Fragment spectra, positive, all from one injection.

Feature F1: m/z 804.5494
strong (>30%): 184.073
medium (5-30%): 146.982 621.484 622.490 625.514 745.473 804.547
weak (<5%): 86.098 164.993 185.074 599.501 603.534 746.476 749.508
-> Composition C44H80NNaO8P+; not identified further. Likely class: Glycerophospholipids. Confidence 0.98. RT = 6.3 min.
Peak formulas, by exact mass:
804.547: C44H80NNaO8P+ precursor
745.473: C41H71NaO8P+ (C3H9N lost)
146.982: C2H5NaO4P+

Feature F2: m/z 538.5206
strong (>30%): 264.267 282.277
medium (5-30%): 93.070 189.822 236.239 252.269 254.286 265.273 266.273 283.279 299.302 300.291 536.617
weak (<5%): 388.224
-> Head-group and chain ions give ceramide: Cer 18:1;O2/16:0, C34H67NO3, [M+H]+. RT = 7.6 min.
Peak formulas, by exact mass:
300.291: C18H38NO2+
282.277: C18H36NO+
264.267: C18H34N+
254.286: C17H36N+
252.269: C17H34N+
236.239: C16H30N+
93.070: C7H9+

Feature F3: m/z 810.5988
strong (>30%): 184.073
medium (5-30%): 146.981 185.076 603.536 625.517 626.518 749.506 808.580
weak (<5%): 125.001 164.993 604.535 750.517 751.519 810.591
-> C46H85NO8P+; most likely C46H84NO8P as [M+H]+. No structure assigned. Likely class: Glycerophospholipids. Confidence 0.93. RT = 6.6 min.
Peak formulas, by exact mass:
810.591: C46H85NO8P+ precursor
603.536: C39H71O4+
184.073: C5H15NO4P+
125.001: C2H6O4P+

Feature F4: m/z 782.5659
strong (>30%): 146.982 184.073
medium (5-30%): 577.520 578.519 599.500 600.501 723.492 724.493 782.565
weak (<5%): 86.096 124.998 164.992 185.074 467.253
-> Composition C42H82NNaO8P+; not identified further. Likely class: Glycerophospholipids. Confidence 1.00. RT = 5.5 min.
Peak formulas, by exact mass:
782.565: C42H82NNaO8P+ precursor
724.493: C38H72NNaO8P+ (C4H10 lost)
723.492: C39H73NaO8P+ (C3H9N lost)
164.992: C2H7NaO5P+
146.982: C2H5NaO4P+
86.096: C5H12N+

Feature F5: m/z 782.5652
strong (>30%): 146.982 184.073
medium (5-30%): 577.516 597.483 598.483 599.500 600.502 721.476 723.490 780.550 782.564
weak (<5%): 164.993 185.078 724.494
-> Composition C42H82NNaO8P+; not identified further. Likely class: Glycerophospholipids. Confidence 0.97. RT = 7.0 min.
Peak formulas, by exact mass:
782.564: C42H82NNaO8P+ precursor
723.490: C39H73NaO8P+ (C3H9N lost)
146.982: C2H5NaO4P+

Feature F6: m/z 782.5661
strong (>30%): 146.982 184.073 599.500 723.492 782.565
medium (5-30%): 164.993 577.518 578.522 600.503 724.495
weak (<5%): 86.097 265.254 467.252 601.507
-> C42H82NNaO8P+; most likely C42H82NO8P as [M+Na]+. No structure assigned. Likely class: Glycerophospholipids. Confidence 0.96. RT = 6.3 min.
Peak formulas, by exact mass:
782.565: C42H82NNaO8P+ precursor
723.492: C39H73NaO8P+ (C3H9N lost)
164.993: C2H7NaO5P+
146.982: C2H5NaO4P+
86.097: C5H12N+

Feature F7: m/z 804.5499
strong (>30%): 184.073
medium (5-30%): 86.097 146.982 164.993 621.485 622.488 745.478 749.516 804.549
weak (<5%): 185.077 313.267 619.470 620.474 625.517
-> [M+H]+ of PC 38:7, C46H78NO8P. Confidence 0.90. RT = 6.9 min.
Peak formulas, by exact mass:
804.549: C46H79NO8P+ precursor
749.516: C43H74O8P+ (C3H5N lost)
745.478: C43H70O8P+ (C3H9N lost)
620.474: C37H67NO4P+
184.073: C5H15NO4P+
86.097: C5H12N+

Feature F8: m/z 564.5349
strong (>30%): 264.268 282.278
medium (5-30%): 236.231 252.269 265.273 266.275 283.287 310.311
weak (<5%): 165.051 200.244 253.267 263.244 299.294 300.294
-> Lipid: Cer 18:1;O2/18:1 (C36H69NO3, [M+H]+). RT = 7.6 min.
Peak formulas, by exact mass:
310.311: C20H40NO+
299.294: C19H39O2+
282.278: C18H36NO+
264.268: C18H34N+
252.269: C17H34N+

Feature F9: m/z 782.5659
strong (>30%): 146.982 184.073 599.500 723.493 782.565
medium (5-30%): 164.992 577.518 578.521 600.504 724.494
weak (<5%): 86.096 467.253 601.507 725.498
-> C42H82NNaO8P+; most likely C42H82NO8P as [M+Na]+. No structure assigned. Likely class: Glycerophospholipids. Confidence 0.96. RT = 5.7 min.
Peak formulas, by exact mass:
782.565: C42H82NNaO8P+ precursor
723.493: C39H73NaO8P+ (C3H9N lost)
164.992: C2H7NaO5P+
146.982: C2H5NaO4P+
86.096: C5H12N+

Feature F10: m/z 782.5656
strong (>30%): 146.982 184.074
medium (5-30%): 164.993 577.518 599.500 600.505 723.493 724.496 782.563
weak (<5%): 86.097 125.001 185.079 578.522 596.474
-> Composition C42H82NNaO8P+; not identified further. Likely class: Glycerophospholipids. Confidence 0.97. RT = 5.5 min.
Peak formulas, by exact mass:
782.563: C42H82NNaO8P+ precursor
723.493: C39H73NaO8P+ (C3H9N lost)
164.993: C2H7NaO5P+
146.982: C2H5NaO4P+
86.097: C5H12N+

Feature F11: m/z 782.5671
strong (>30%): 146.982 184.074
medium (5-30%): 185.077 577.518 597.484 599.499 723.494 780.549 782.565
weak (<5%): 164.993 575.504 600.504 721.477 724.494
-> Composition C42H82NNaO8P+; not identified further. Likely class: Glycerophospholipids. Confidence 0.97. RT = 7.0 min.
Peak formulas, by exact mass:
782.565: C42H82NNaO8P+ precursor
724.494: C38H72NNaO8P+ (C4H10 lost)
723.494: C39H73NaO8P+ (C3H9N lost)
146.982: C2H5NaO4P+

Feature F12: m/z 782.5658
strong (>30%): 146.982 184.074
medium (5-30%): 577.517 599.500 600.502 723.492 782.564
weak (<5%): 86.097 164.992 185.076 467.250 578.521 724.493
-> Composition C42H82NNaO8P+; not identified further. Confidence 0.97. RT = 6.0 min.
Peak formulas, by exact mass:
782.564: C42H82NNaO8P+ precursor
723.492: C39H73NaO8P+ (C3H9N lost)
146.982: C2H5NaO4P+

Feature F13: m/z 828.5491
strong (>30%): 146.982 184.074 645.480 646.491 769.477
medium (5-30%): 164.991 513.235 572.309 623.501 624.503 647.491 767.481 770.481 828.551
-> Composition C46H80NNaO8P+; not identified further. Likely class: Glycerophospholipids. Confidence 0.98. RT = 6.2 min.
Peak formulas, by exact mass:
828.551: C46H80NNaO8P+ precursor
769.477: C43H71NaO8P+ (C3H9N lost)
572.309: C30H48NNaO6P+
513.235: C27H39NaO6P+
164.991: C2H7NaO5P+
146.982: C2H5NaO4P+

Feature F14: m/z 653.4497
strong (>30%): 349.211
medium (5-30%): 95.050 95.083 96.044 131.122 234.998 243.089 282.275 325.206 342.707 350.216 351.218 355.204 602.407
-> Not annotated. RT = 5.6 min

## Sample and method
Organism or sample type: Mus musculus
Acquired on: impact
Study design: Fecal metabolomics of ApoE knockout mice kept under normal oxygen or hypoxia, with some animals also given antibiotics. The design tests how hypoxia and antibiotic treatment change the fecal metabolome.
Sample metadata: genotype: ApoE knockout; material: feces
Title: ApoE-Knockout Mice Hypoxia Antibiotics
Tags: Fecal, Mouse, Hypoxia
